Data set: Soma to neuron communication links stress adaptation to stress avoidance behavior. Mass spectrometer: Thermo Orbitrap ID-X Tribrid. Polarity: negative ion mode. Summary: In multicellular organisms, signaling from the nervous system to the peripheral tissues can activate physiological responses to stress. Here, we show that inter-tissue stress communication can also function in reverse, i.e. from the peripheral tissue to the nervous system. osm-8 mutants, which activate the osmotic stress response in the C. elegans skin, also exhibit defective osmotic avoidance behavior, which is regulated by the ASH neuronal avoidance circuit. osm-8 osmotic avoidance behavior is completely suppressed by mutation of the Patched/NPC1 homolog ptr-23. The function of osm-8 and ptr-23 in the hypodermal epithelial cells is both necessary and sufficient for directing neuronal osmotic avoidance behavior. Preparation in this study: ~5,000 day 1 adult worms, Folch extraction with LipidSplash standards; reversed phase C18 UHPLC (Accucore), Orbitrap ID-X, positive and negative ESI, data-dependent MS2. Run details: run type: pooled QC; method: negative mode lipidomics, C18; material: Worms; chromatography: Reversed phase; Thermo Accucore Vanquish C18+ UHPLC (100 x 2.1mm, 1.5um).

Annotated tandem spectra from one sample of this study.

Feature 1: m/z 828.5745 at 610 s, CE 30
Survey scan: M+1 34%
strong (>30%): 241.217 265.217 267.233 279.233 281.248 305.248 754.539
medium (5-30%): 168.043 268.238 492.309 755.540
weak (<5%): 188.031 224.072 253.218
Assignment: phosphatidylcholine; PC 35:3; C43H80NO8P; [M+CH3COO]-.
Annotated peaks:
m/z 754.539 C42H77NO8P- loss of C3H6O2
m/z 492.309 C24H47NO7P-
m/z 305.248 C20H33O2-
m/z 281.248 C18H33O2-
m/z 279.233 C18H31O2-
m/z 267.233 C17H31O2-
m/z 265.217 C17H29O2-
m/z 253.218 C16H29O2-
m/z 241.217 C15H29O2-
m/z 224.072 C14H10NO2-
m/z 168.043 C4H11NO4P-

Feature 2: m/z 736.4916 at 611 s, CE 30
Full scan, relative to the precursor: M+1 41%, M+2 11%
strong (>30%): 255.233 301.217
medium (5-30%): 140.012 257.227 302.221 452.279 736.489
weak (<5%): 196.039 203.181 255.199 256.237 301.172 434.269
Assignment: phosphatidylethanolamine; PE 16:0_20:5; C41H72NO8P; [M-H]-.
Annotated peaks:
m/z 736.489 C41H71NO8P- (precursor)
m/z 452.279 C21H43NO7P-
m/z 301.217 C20H29O2-
m/z 257.227 C19H29-
m/z 255.233 C16H31O2-
m/z 196.039 C5H11NO5P-
m/z 140.012 C2H7NO4P-

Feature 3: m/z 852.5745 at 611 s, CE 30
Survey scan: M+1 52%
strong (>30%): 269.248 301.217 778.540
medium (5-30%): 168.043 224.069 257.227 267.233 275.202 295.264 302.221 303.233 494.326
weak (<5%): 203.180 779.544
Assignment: Head-group and chain ions give phosphatidylcholine: PC 17:0_20:5, C45H80NO8P, [M+CH3COO]-.
Annotated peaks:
m/z 778.540 C44H77NO8P- loss of C3H6O2
m/z 494.326 C24H49NO7P-
m/z 303.233 C20H31O2-
m/z 301.217 C20H29O2-
m/z 295.264 C19H35O2-
m/z 275.202 C18H27O2-
m/z 269.248 C17H33O2-
m/z 267.233 C17H31O2-
m/z 257.227 C19H29-
m/z 224.069 C7H15NO5P-
m/z 168.043 C4H11NO4P-

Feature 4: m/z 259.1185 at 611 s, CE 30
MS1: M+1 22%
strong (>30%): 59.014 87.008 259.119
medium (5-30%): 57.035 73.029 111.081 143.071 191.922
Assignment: The ion is C12H19O6-.
Annotated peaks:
m/z 259.119 C12H19O6- (precursor)
m/z 143.071 C7H11O3-
m/z 111.081 C7H11O-
m/z 87.008 C3H3O3-
m/z 73.029 C3H5O2-
m/z 59.014 C2H3O2-
m/z 57.035 C3H5O-

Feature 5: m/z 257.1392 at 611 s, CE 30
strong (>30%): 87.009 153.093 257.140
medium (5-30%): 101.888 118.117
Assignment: The ion is C13H21O5-.
Annotated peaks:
m/z 257.140 C13H21O5- (precursor)
m/z 153.093 C9H13O2-
m/z 87.009 C3H3O3-

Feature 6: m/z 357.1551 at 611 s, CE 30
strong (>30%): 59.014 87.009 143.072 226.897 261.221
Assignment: The ion is C17H25O8-.
Annotated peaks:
m/z 143.072 C7H11O3-
m/z 87.009 C3H3O3-
m/z 59.014 C2H3O2-

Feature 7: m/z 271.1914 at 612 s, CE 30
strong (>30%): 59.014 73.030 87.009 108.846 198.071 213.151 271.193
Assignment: The ion is C15H27O4-.
Annotated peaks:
m/z 271.193 C15H27O4- (precursor)
m/z 213.151 C12H21O3- loss of C3H6O
m/z 87.009 C3H3O3-
m/z 73.030 C3H5O2-
m/z 59.014 C2H3O2-

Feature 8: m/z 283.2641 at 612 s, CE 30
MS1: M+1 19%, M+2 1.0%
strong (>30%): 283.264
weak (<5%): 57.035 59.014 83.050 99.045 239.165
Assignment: The ion is C18H35O2-. Likely class: Fatty Acyls. May be an in-source fragment.
Annotated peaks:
m/z 283.264 C18H35O2- (precursor)
m/z 99.045 C5H7O2-
m/z 83.050 C5H7O-
m/z 59.014 C2H3O2-
m/z 57.035 C3H5O-

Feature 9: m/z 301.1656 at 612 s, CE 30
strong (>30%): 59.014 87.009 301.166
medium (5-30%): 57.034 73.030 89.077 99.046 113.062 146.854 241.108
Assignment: The ion is C15H25O6-.
Annotated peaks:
m/z 301.166 C15H25O6- (precursor)
m/z 241.108 C12H17O5- loss of C3H8O
m/z 99.046 C5H7O2-
m/z 87.009 C3H3O3-
m/z 73.030 C3H5O2-
m/z 59.014 C2H3O2-
m/z 57.034 C3H5O-

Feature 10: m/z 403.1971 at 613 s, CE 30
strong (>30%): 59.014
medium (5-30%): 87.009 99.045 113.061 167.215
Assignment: The ion is C19H31O9-.
Annotated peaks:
m/z 113.061 C6H9O2-
m/z 99.045 C5H7O2-
m/z 87.009 C3H3O3-
m/z 59.014 C2H3O2-

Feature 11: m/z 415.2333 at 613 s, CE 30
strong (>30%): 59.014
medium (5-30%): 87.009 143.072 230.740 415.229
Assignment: The ion is C21H35O8-.
Annotated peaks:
m/z 415.229 C21H35O8- (precursor)
m/z 143.072 C7H11O3-
m/z 87.009 C3H3O3-
m/z 59.014 C2H3O2-

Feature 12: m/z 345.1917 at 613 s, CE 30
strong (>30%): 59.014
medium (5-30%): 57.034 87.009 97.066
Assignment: The ion is C17H29O7-.
Annotated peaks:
m/z 97.066 C6H9O-
m/z 87.009 C3H3O3-
m/z 59.014 C2H3O2-
m/z 57.034 C3H5O-

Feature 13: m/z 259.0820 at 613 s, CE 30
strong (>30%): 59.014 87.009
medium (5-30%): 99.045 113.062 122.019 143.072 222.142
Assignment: The ion is C11H15O7-.
Annotated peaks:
m/z 143.072 C7H11O3-
m/z 113.062 C6H9O2-
m/z 99.045 C5H7O2-
m/z 87.009 C3H3O3-
m/z 59.014 C2H3O2-

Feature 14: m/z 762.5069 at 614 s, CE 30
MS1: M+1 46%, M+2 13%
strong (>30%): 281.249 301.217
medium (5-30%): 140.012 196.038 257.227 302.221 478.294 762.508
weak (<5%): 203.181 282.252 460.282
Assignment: phosphatidylethanolamine; PE 18:1_20:5; C43H74NO8P; [M-H]-.
Annotated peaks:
m/z 762.508 C43H73NO8P- (precursor)
m/z 478.294 C23H45NO7P-
m/z 301.217 C20H29O2-
m/z 281.249 C18H33O2-
m/z 257.227 C19H29-
m/z 203.181 C15H23-
m/z 196.038 C5H11NO5P-
m/z 140.012 C2H7NO4P-

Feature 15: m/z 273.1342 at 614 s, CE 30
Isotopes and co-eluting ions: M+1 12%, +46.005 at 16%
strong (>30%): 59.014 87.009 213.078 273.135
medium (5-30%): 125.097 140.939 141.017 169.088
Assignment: The ion is C13H21O6-.
Annotated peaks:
m/z 273.135 C13H21O6- (precursor)
m/z 169.088 C9H13O3-
m/z 125.097 C8H13O-
m/z 87.009 C3H3O3-
m/z 59.014 C2H3O2-

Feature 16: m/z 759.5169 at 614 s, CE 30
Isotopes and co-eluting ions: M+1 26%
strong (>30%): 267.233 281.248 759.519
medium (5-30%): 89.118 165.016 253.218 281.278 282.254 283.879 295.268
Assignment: Likely formula C41H77O10P ([M-H]-, ion C41H76O10P-). Likely class: Glycerophospholipids.
Annotated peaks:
m/z 759.519 C41H76O10P- (precursor)
m/z 281.248 C18H33O2-
m/z 267.233 C17H31O2-
m/z 253.218 C16H29O2-

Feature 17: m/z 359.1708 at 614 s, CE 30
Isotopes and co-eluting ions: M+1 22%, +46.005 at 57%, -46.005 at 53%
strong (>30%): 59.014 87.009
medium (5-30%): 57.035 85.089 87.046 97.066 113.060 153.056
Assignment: The ion is C17H27O8-.
Annotated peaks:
m/z 153.056 C8H9O3-
m/z 113.060 C6H9O2-
m/z 97.066 C6H9O-
m/z 87.046 C4H7O2-
m/z 87.009 C3H3O3-
m/z 59.014 C2H3O2-
m/z 57.035 C3H5O-

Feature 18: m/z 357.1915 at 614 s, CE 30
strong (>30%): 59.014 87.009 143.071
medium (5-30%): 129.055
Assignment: The ion is C18H29O7-.
Annotated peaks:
m/z 143.071 C7H11O3-
m/z 129.055 C6H9O3-
m/z 87.009 C3H3O3-
m/z 59.014 C2H3O2-

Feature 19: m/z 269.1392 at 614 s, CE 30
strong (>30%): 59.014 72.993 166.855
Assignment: The ion is C14H21O5-.
Annotated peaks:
m/z 72.993 C2HO3-
m/z 59.014 C2H3O2-

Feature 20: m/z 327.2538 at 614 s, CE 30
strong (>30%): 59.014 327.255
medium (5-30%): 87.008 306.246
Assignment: The ion is C19H35O4-.
Annotated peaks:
m/z 327.255 C19H35O4- (precursor)
m/z 87.008 C3H3O3-
m/z 59.014 C2H3O2-

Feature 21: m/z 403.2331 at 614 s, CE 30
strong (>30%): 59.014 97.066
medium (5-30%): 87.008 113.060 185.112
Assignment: The ion is C20H35O8-.
Annotated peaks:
m/z 113.060 C6H9O2-
m/z 97.066 C6H9O-
m/z 87.008 C3H3O3-
m/z 59.014 C2H3O2-

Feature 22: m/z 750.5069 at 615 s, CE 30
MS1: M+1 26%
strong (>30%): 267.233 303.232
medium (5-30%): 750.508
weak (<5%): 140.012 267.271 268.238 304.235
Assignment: [M-H]- of PE 17:1_20:4, C42H74NO8P (rule-based lipid annotation). Chain lengths come from the fragments; sn-positions and double-bond positions are open.
Annotated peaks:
m/z 750.508 C42H73NO8P- (precursor)
m/z 303.232 C20H31O2-
m/z 267.233 C17H31O2-

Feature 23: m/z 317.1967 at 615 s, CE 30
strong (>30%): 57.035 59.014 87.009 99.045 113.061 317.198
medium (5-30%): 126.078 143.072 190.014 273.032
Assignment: The ion is C16H29O6-.
Annotated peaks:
m/z 317.198 C16H29O6- (precursor)
m/z 143.072 C7H11O3-
m/z 113.061 C6H9O2-
m/z 99.045 C5H7O2-
m/z 87.009 C3H3O3-
m/z 59.014 C2H3O2-
m/z 57.035 C3H5O-

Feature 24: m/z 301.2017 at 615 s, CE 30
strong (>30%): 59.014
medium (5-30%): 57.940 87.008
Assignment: The ion is C16H29O5-.
Annotated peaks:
m/z 87.008 C3H3O3-
m/z 59.014 C2H3O2-

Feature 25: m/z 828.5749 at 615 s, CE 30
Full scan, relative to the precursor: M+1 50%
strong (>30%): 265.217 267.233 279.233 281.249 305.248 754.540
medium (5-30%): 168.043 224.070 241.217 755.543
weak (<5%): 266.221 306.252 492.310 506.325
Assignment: [M+CH3COO]- of PC 35:3, C43H80NO8P (rule-based lipid annotation).
Annotated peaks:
m/z 754.540 C42H77NO8P- loss of C3H6O2
m/z 506.325 C25H49NO7P-
m/z 305.248 C20H33O2-
m/z 281.249 C18H33O2-
m/z 279.233 C18H31O2-
m/z 267.233 C17H31O2-
m/z 265.217 C17H29O2-
m/z 241.217 C15H29O2-
m/z 224.070 C7H15NO5P-
m/z 168.043 C4H11NO4P-

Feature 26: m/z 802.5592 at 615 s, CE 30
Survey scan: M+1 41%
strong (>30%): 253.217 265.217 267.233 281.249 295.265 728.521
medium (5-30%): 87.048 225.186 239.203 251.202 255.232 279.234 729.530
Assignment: Level 3: PC 16:1_17:1 | C41H78NO8P | [M+CH3COO]-.
Annotated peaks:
m/z 728.521 C40H75NO8P- loss of C3H6O2
m/z 295.265 C19H35O2-
m/z 281.249 C18H33O2-
m/z 279.234 C18H31O2-
m/z 267.233 C17H31O2-
m/z 265.217 C17H29O2-
m/z 255.232 C16H31O2-
m/z 253.217 C16H29O2-
m/z 251.202 C16H27O2-
m/z 225.186 C14H25O2-

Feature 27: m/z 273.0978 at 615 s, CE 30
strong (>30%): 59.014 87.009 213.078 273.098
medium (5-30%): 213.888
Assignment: The ion is C12H17O7-.
Annotated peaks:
m/z 273.098 C12H17O7- (precursor)
m/z 213.078 C10H13O5- loss of C2H4O2
m/z 87.009 C3H3O3-
m/z 59.014 C2H3O2-

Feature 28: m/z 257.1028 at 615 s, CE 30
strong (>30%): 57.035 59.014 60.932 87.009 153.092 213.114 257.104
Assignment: The ion is C12H17O6-.
Annotated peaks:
m/z 257.104 C12H17O6- (precursor)
m/z 213.114 C11H17O4- loss of CO2
m/z 153.092 C9H13O2-
m/z 87.009 C3H3O3-
m/z 59.014 C2H3O2-
m/z 57.035 C3H5O-

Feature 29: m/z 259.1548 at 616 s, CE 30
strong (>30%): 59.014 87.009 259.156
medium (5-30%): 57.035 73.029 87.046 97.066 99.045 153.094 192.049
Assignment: The ion is C13H23O5-.
Annotated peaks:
m/z 259.156 C13H23O5- (precursor)
m/z 99.045 C5H7O2-
m/z 97.066 C6H9O-
m/z 87.046 C4H7O2-
m/z 87.009 C3H3O3-
m/z 73.029 C3H5O2-
m/z 59.014 C2H3O2-
m/z 57.035 C3H5O-

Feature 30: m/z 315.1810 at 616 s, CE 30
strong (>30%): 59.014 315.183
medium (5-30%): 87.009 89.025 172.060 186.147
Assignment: The ion is C16H27O6-.
Annotated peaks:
m/z 315.183 C16H27O6- (precursor)
m/z 89.025 C3H5O3-
m/z 87.009 C3H3O3-
m/z 59.014 C2H3O2-
